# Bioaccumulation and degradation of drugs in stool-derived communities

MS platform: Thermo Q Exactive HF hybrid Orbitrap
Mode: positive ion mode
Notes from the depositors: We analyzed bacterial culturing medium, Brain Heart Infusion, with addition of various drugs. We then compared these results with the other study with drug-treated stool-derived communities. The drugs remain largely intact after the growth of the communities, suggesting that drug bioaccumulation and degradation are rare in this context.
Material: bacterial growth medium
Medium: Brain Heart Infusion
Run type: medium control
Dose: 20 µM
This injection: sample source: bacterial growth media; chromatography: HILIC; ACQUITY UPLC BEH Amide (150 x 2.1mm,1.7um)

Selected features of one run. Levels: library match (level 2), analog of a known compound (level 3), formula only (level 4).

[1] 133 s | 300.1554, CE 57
++ 4-15%: m/z 56.0501 [C3H6N+] 69.0704 [C5H9+] 72.0813 [C4H10N+] 118.0865 [C5H12NO2+ loss of C8H10N2O3] 141.0658 [C6H9N2O2+ loss of C7H13NO3] 143.1178 [C7H15N2O+ loss of C6H7NO4] 169.0607 [C7H9N2O3+ loss of C6H13NO2] 189.1232 [C8H17N2O3+ loss of C5H5NO2] 225.1236 [C11H17N2O3+ loss of C2H5NO2] 254.1501 [C12H20N3O3+ loss of CH2O2]
+++ 15-50%: m/z 132.1020 [C6H14NO2+ loss of C7H8N2O3] 197.1286 [C10H17N2O2+ loss of C3H5NO3]
++++ above 50% of base peak: m/z 84.0448 [C4H6NO+] 86.0968 [C5H12N+]
Best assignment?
Composition C13H22N3O5+; not identified further.

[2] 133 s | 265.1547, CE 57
+ below 4%: m/z 57.0579 103.0545 [C8H7+ loss of C6H14N2O3]
++ 4-15%: m/z 120.0810 [C8H10N+ phenylalanine immonium] 166.0863 [C9H12NO2+ from *NC(Cc1ccccc1)C(=O)O] 265.1553 [C14H21N2O3+ precursor]
+++ 15-50%: m/z 55.0548 [C4H7+]
++++ above 50% of base peak: m/z 72.0813 [C4H10N+ valine immonium]
What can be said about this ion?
Neutral formula C14H20N2O3 ([M+H]+); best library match Valylphenylalanine, SMILES CC(C)C(N)C(=O)NC(Cc1ccccc1)C(=O)O.

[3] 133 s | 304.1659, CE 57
++ 4-15%: m/z 287.1504
+++ 15-50%: m/z 55.0548 [C4H7+] 70.0657 [C4H8N+] 72.0813 [C4H10N+] 103.0545 [C8H7+] 120.0810 [C8H10N+ loss of C8H12N2O3] 130.0654 [C9H8N+ loss of C7H14N2O3] 188.0709 [C11H10NO2+ loss of C5H12N2O] 200.1072 [C13H14NO+ loss of C3H8N2O2] 205.0972 [C11H13N2O2+ loss of C5H9NO]
++++ above 50% of base peak: m/z 91.0547 [C7H7+] 98.0604 [C5H8NO+] 217.1337 [C13H17N2O+ loss of C3H5NO2] 245.1284 [C14H17N2O2+ loss of C2H5NO]
Annotation?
Composition C16H22N3O3+; not identified further. This ion alone may not settle the call.

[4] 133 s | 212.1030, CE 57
+ below 4%: m/z 68.0500 [C4H6N+ loss of C5H8N2O3] 95.0607 [C5H7N2+ loss of C4H7NO3] 96.0810 184.1081 [C8H14N3O2+ loss of CO]
++ 4-15%: m/z 121.0762 [C7H9N2+ loss of C2H5NO3] 138.1027 [C7H12N3+ loss of C2H2O3]
+++ 15-50%: m/z 70.0657 [C4H8N+ loss of C5H6N2O3]
++++ above 50% of base peak: m/z 166.0977 [C8H12N3O+ loss of CH2O2] 212.1032 [C9H14N3O3+ precursor]
What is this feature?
Ion C9H14N3O3+, likely [M+H]+ of C9H13N3O3; structure open.

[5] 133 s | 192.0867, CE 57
+ below 4%: m/z 59.0498 68.0500 100.0762 118.0864 128.0705
++ 4-15%: m/z 60.0450 [C2H6NO+ loss of C5H8O4] 114.0553 [C5H8NO2+ loss of C2H6O3] 174.0759 [C7H12NO4+ loss of H2O]
+++ 15-50%: m/z 88.0397 [C3H6NO2+ loss of C4H8O3] 192.0866 [C7H14NO5+ precursor]
++++ above 50% of base peak: m/z 58.0657 [C3H8N+ loss of C4H6O5] 86.0605 [C4H8NO+ loss of C3H6O4] 132.0656 [C5H10NO3+ loss of C2H4O2] 146.0813 [C6H12NO3+ loss of CH2O2]
Which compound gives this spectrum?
Ion C7H14NO5+, likely [M+H]+ of C7H13NO5; structure open.
Ranked candidates for C7H13NO5 [M+H]+: CC(CC(=O)O)NC(CO)C(=O)O (0.21); COC(=O)C(C)NC(CO)C(=O)O (in silico) (0.06); none of these (0.73)

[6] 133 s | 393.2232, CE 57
++ 4-15%: m/z 96.0449 [C5H6NO+] 164.1070 [C10H14NO+] 339.1916 [C17H27N2O5+ loss of 3 H2O] 393.2229 [C17H33N2O8+ precursor]
+++ 15-50%: m/z 72.0813 [C4H10N+] 86.0969 [C5H12N+] 114.0917 [C6H12NO+] 128.1071 [C7H14NO+] 150.0913 [C9H12NO+] 231.1703 [C11H23N2O3+ loss of C6H10O5] 357.2021 [C17H29N2O6+ loss of 2 H2O] 375.2137 [C17H31N2O7+ loss of H2O]
++++ above 50% of base peak: m/z 273.1811 [C13H25N2O4+ loss of C4H8O4] 309.1809 [C16H25N2O4+ loss of CH8O4]
What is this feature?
Ion C17H33N2O8+, likely [M+H]+ of C17H32N2O8; structure open.

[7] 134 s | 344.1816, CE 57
+ below 4%: m/z 155.0808 215.1392
++ 4-15%: m/z 70.0656 [C4H8N+] 130.0650 [C9H8N+] 131.0690 225.1241 [C11H17N2O3+ loss of C4H9NO3]
+++ 15-50%: m/z 56.0500 [C3H6N+] 74.0606 [C3H8NO+] 84.0449 [C4H6NO+] 102.0554 [C4H8NO2+] 197.1289 [C10H17N2O2+ loss of C5H9NO4] 326.1718 [C15H24N3O5+ loss of H2O]
++++ above 50% of base peak: m/z 86.0968 [C5H12N+] 120.0657 [C4H10NO3+]
Best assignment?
Composition C15H26N3O6+; not identified further.

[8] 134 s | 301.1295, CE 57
++ 4-15%: m/z 56.0501 [C3H6N+] 81.0452 [C4H5N2+] 86.0968 [C5H12N+] 87.1001 91.0546 [C7H7+] 93.0451 [C5H5N2+] 107.0495 [C7H7O+ loss of C8H10N4O2] 136.0758 [C8H10NO+ loss of C7H7N3O2] 228.1131 [C13H14N3O+ loss of C2H3NO2] 273.1348 [C14H17N4O2+ loss of CO]
+++ 15-50%: m/z 82.0530 83.0608 [C4H7N2+]
++++ above 50% of base peak: m/z 110.0716 [C5H8N3+ loss of C10H9NO3] 301.1294 [C15H17N4O3+ precursor]
Which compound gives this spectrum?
Ion C15H17N4O3+, likely [M+H]+ of C15H16N4O3; structure open.
Ranked candidates: O=C1NC(Cc2cnc[nH]2)C(=O)NC1Cc1ccc(O)cc1 as [M+H]+ (in silico) (0.19); YH dipeptide, NC(Cc1ccc(O)cc1)C(=O)NC(Cc1cnc[nH]1)C(=O)O as [M+H-H2O]+ (0.05); none of these (0.76)
